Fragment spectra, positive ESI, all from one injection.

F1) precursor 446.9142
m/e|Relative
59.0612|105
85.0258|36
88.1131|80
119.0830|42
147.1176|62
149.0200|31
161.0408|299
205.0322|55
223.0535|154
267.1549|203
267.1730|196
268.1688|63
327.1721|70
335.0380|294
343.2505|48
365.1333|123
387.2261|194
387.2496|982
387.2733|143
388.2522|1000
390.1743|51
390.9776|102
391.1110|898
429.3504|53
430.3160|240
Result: Unknown. Observed at 1.4 min.

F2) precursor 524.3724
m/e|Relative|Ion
86.0968|13|
104.1072|84|C5H14NO+
124.9989|18|C2H6O4P+
184.0726|331|C5H15NO4P+
258.1096|11|
341.3043|28|C21H41O3+ (C5H14NO4P lost)
447.2866|11|
506.3595|210|C26H53NO6P+ (H2O lost)
522.7041|19|
524.3699|1000|C26H55NO7P+ (precursor)
Result: Level 3: LPC 18:0 | C26H54NO7P | [M+H]+. The spectrum gives chain length, not branching or attachment site. Observed at 2.5 min.

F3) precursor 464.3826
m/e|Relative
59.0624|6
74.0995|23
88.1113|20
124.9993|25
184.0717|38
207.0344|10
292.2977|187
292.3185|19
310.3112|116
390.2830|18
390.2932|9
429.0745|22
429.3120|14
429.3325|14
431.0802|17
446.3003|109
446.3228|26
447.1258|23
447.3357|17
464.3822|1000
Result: Unknown. Observed at 2.9 min.

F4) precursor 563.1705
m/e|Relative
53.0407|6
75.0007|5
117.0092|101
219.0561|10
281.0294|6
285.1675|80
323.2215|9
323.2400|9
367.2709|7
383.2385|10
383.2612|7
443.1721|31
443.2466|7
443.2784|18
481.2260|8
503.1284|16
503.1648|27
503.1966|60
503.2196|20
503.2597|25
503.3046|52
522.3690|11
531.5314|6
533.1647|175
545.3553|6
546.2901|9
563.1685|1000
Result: No confident match or formula. Observed at 3.3 min.

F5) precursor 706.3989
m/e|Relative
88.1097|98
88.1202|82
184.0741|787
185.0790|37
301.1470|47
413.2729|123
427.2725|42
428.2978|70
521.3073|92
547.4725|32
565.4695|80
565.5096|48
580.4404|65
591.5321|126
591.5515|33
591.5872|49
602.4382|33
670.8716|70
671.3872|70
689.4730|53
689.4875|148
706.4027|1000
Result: Unassigned. Observed at 4.4 min.

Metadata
Organism: Mus musculus
Run details: treatment: control diet; strain: C57BL/6; time: 24 weeks of age; material: sciatic nerve
Project: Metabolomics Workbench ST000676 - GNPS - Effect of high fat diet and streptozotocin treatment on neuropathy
